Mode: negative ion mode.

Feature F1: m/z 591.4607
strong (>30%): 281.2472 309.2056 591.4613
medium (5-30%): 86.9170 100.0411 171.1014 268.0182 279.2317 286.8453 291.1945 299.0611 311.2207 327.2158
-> Composition C36H63O6-; not identified further. Likely class: Fatty Acyls. RT = 228 s Energy setting: 35.
Peaks: 171.1014 = C9H15O3-; 279.2317 = C18H31O2-; 281.2472 = C18H33O2-; 291.1945 = C18H27O3-; 309.2056 = C18H29O4-; 311.2207 = C18H31O4-; 327.2158 = C18H31O5-; 591.4613 = C36H63O6- precursor

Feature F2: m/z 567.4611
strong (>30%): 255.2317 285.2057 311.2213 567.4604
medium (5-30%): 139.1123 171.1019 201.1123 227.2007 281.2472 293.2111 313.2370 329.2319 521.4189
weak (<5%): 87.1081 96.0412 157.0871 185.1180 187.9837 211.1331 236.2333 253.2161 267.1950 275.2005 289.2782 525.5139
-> Composition C34H63O6-; not identified further. RT = 229 s Energy setting: 35.
Peaks: 139.1123 = C9H15O-; 171.1019 = C9H15O3-; 185.1180 = C10H17O3-; 201.1123 = C10H17O4-; 227.2007 = C14H27O2-; 253.2161 = C16H29O2-; 255.2317 = C16H31O2-; 275.2005 = C18H27O2-; 281.2472 = C18H33O2-; 285.2057 = C16H29O4-; 293.2111 = C18H29O3-; 311.2213 = C18H31O4-; 313.2370 = C18H33O4-; 329.2319 = C18H33O5-; 521.4189 = C32H57O5- (loss of C2H6O); 567.4604 = C34H63O6- precursor

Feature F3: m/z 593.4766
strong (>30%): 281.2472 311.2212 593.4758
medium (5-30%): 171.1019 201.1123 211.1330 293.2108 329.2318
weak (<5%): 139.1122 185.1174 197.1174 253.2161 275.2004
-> Composition C36H65O6-; not identified further. RT = 229 s Energy setting: 35.
Peaks: 171.1019 = C9H15O3-; 201.1123 = C10H17O4-; 211.1330 = C12H19O3-; 281.2472 = C18H33O2-; 293.2108 = C18H29O3-; 311.2212 = C18H31O4-; 329.2318 = C18H33O5-; 593.4758 = C36H65O6- precursor

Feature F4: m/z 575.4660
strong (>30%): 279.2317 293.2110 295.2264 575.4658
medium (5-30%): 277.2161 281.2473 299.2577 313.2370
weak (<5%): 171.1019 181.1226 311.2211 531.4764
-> Composition C36H63O5-; not identified further. Likely class: Fatty Acyls. RT = 229 s Energy setting: 35.
Peaks: 277.2161 = C18H29O2-; 279.2317 = C18H31O2-; 281.2473 = C18H33O2-; 293.2110 = C18H29O3-; 295.2264 = C18H31O3-; 299.2577 = C18H35O3-; 313.2370 = C18H33O4-; 575.4658 = C36H63O5- precursor

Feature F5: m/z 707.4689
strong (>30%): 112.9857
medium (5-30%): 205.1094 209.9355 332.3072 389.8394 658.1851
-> Composition C38H66F3O8-; not identified further. Likely class: Fatty Acyls. Another ion of the same compound would help confirm this. RT = 229 s Energy setting: 35.
Peaks: 112.9857 = C2F3O2-

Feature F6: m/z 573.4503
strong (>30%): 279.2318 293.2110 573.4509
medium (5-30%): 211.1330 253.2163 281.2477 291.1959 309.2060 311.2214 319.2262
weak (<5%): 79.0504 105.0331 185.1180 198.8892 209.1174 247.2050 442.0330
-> Composition C36H61O5-; not identified further. RT = 230 s Energy setting: 35.
Peaks: 185.1180 = C10H17O3-; 209.1174 = C12H17O3-; 211.1330 = C12H19O3-; 253.2163 = C16H29O2-; 279.2318 = C18H31O2-; 281.2477 = C18H33O2-; 291.1959 = C18H27O3-; 293.2110 = C18H29O3-; 309.2060 = C18H29O4-; 311.2214 = C18H31O4-; 319.2262 = C20H31O3-; 573.4509 = C36H61O5- precursor

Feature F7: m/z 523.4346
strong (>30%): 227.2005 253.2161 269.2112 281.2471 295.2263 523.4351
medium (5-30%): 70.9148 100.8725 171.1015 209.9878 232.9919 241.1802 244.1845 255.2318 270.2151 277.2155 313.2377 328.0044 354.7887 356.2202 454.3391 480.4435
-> C32H59O5-; most likely C32H60O5 as [M-H]-. No structure assigned. RT = 230 s Energy setting: 35.
Peaks: 171.1015 = C9H15O3-; 227.2005 = C14H27O2-; 241.1802 = C14H25O3-; 253.2161 = C16H29O2-; 255.2318 = C16H31O2-; 269.2112 = C16H29O3-; 277.2155 = C18H29O2-; 281.2471 = C18H33O2-; 295.2263 = C18H31O3-; 313.2377 = C18H33O4-; 523.4351 = C32H59O5- precursor
Chance of each structure for C32H60O5 [M-H]-: CCCCCC=CCC(O)C(CCCCCCCC(=O)O)OC(=O)CCCCCCCCCCCCC (in silico) 0.07; none of these 0.93

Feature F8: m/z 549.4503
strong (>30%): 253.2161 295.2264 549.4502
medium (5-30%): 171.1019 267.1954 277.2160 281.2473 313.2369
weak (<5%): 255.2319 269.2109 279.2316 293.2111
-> Composition C34H61O5-; not identified further. Likely class: Fatty Acyls. RT = 231 s Energy setting: 35.
Peaks: 171.1019 = C9H15O3-; 253.2161 = C16H29O2-; 267.1954 = C16H27O3-; 277.2160 = C18H29O2-; 279.2316 = C18H31O2-; 281.2473 = C18H33O2-; 293.2111 = C18H29O3-; 295.2264 = C18H31O3-; 313.2369 = C18H33O4-; 549.4502 = C34H61O5- precursor

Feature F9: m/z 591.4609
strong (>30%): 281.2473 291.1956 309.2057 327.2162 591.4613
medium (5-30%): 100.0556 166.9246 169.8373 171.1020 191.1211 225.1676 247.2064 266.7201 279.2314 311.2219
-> Composition C36H63O6-; not identified further. Likely class: Fatty Acyls. RT = 231 s Energy setting: 35.
Peaks: 171.1020 = C9H15O3-; 247.2064 = C17H27O-; 279.2314 = C18H31O2-; 281.2473 = C18H33O2-; 291.1956 = C18H27O3-; 309.2057 = C18H29O4-; 311.2219 = C18H31O4-; 327.2162 = C18H31O5-; 591.4613 = C36H63O6- precursor

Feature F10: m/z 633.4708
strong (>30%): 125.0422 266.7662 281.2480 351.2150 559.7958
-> Composition C38H65O7-; not identified further. Another ion of the same compound would help confirm this. RT = 232 s Energy setting: 35.
Peaks: 281.2480 = C18H33O2-; 351.2150 = C20H31O5-

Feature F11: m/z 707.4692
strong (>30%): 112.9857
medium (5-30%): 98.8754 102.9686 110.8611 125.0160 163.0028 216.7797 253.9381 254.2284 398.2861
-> Composition C38H66F3O8-; not identified further. Another ion of the same compound would help confirm this. RT = 232 s Energy setting: 35.
Peaks: 112.9857 = C2F3O2-

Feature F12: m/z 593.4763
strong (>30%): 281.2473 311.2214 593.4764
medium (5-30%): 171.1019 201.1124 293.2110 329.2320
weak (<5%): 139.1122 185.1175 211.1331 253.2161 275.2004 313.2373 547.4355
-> Composition C36H65O6-; not identified further. RT = 233 s Energy setting: 35.
Peaks: 139.1122 = C9H15O-; 171.1019 = C9H15O3-; 201.1124 = C10H17O4-; 253.2161 = C16H29O2-; 275.2004 = C18H27O2-; 281.2473 = C18H33O2-; 293.2110 = C18H29O3-; 311.2214 = C18H31O4-; 329.2320 = C18H33O5-; 593.4764 = C36H65O6- precursor

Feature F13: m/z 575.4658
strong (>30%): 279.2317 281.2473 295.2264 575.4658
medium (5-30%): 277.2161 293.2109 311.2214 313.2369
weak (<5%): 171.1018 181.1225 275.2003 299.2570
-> Composition C36H63O5-; not identified further. RT = 233 s Energy setting: 35.
Peaks: 277.2161 = C18H29O2-; 279.2317 = C18H31O2-; 281.2473 = C18H33O2-; 293.2109 = C18H29O3-; 295.2264 = C18H31O3-; 311.2214 = C18H31O4-; 313.2369 = C18H33O4-; 575.4658 = C36H63O5- precursor

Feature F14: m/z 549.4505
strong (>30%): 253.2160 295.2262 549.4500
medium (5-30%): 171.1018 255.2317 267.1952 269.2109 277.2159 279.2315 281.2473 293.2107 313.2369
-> Composition C34H61O5-; not identified further. RT = 233 s Energy setting: 35.
Peaks: 171.1018 = C9H15O3-; 253.2160 = C16H29O2-; 255.2317 = C16H31O2-; 267.1952 = C16H27O3-; 269.2109 = C16H29O3-; 277.2159 = C18H29O2-; 279.2315 = C18H31O2-; 281.2473 = C18H33O2-; 293.2107 = C18H29O3-; 295.2262 = C18H31O3-; 313.2369 = C18H33O4-; 549.4500 = C34H61O5- precursor

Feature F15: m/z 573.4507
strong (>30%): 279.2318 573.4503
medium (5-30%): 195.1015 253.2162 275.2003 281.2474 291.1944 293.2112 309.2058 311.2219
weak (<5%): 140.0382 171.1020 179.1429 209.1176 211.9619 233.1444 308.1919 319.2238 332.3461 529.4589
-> Composition C36H61O5-; not identified further. Likely class: Fatty Acyls. RT = 233 s Energy setting: 35.
Peaks: 171.1020 = C9H15O3-; 195.1015 = C11H15O3-; 209.1176 = C12H17O3-; 253.2162 = C16H29O2-; 275.2003 = C18H27O2-; 279.2318 = C18H31O2-; 281.2474 = C18H33O2-; 291.1944 = C18H27O3-; 293.2112 = C18H29O3-; 309.2058 = C18H29O4-; 311.2219 = C18H31O4-; 319.2238 = C20H31O3-; 529.4589 = C35H61O3- (loss of CO2); 573.4503 = C36H61O5- precursor

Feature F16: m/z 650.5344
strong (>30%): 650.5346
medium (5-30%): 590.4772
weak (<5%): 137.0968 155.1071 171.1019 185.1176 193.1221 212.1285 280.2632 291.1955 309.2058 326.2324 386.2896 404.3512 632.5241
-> Tentative composition C39H72NO6-. RT = 234 s Energy setting: 35.
Peaks: 155.1071 = C9H15O2-; 171.1019 = C9H15O3-; 185.1176 = C10H17O3-; 280.2632 = C18H34NO-; 291.1955 = C18H27O3-; 309.2058 = C18H29O4-; 326.2324 = C18H32NO4-; 386.2896 = C21H40NO5-; 404.3512 = C26H46NO2-; 590.4772 = C36H64NO5- (loss of C3H8O); 650.5346 = C39H72NO6- precursor

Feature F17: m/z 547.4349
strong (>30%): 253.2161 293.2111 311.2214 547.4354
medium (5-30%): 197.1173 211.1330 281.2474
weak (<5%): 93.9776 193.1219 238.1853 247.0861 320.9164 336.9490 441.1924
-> Composition C32H60NaO5-; not identified further. Another ion of the same compound would help confirm this. RT = 234 s Energy setting: 35.
Peaks: 197.1173 = C11H17O3-; 211.1330 = C12H19O3-; 547.4354 = C32H60NaO5- precursor

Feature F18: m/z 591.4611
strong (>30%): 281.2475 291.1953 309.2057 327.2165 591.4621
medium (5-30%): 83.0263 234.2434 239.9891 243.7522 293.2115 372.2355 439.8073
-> Composition C36H63O6-; not identified further. Likely class: Fatty Acyls. RT = 235 s Energy setting: 35.
Peaks: 281.2475 = C18H33O2-; 291.1953 = C18H27O3-; 293.2115 = C18H29O3-; 309.2057 = C18H29O4-; 327.2165 = C18H31O5-; 591.4621 = C36H63O6- precursor

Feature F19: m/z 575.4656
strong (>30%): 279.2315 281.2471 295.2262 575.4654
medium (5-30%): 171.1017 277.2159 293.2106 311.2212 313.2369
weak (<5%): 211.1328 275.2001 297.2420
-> Composition C36H63O5-; not identified further. Likely class: Fatty Acyls. RT = 236 s Energy setting: 35.
Peaks: 171.1017 = C9H15O3-; 275.2001 = C18H27O2-; 277.2159 = C18H29O2-; 279.2315 = C18H31O2-; 281.2471 = C18H33O2-; 293.2106 = C18H29O3-; 295.2262 = C18H31O3-; 311.2212 = C18H31O4-; 313.2369 = C18H33O4-; 575.4654 = C36H63O5- precursor

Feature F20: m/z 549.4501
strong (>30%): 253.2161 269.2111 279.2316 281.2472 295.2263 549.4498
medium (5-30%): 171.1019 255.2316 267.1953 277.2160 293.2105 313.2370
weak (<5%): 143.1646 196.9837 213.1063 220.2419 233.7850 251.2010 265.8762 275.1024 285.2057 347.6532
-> Composition C34H61O5-; not identified further. RT = 237 s Energy setting: 35.
Peaks: 171.1019 = C9H15O3-; 253.2161 = C16H29O2-; 255.2316 = C16H31O2-; 267.1953 = C16H27O3-; 269.2111 = C16H29O3-; 277.2160 = C18H29O2-; 279.2316 = C18H31O2-; 281.2472 = C18H33O2-; 285.2057 = C16H29O4-; 293.2105 = C18H29O3-; 295.2263 = C18H31O3-; 313.2370 = C18H33O4-; 549.4498 = C34H61O5- precursor

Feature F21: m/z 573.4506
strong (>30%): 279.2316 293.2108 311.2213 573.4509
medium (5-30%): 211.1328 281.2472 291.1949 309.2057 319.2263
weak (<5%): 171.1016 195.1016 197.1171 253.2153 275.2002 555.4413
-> Composition C36H61O5-; not identified further. RT = 237 s Energy setting: 35.
Peaks: 211.1328 = C12H19O3-; 275.2002 = C18H27O2-; 279.2316 = C18H31O2-; 281.2472 = C18H33O2-; 291.1949 = C18H27O3-; 293.2108 = C18H29O3-; 309.2057 = C18H29O4-; 311.2213 = C18H31O4-; 319.2263 = C20H31O3-; 573.4509 = C36H61O5- precursor

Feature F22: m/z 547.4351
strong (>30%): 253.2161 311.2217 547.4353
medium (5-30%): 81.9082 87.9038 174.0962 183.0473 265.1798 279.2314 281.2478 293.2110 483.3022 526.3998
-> Composition C32H60NaO5-; not identified further. Another ion of the same compound would help confirm this. RT = 237 s Energy setting: 35.

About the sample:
Species: Homo sapiens
Acquired on: Obitrap ID-X Tribrid
Material: tibial bone
Method: HILIC, negative ESI, metabolomics
Clinical group: deceased body donor
Decomposition stage: Skeletonised
Time: 872 days post-mortem
Data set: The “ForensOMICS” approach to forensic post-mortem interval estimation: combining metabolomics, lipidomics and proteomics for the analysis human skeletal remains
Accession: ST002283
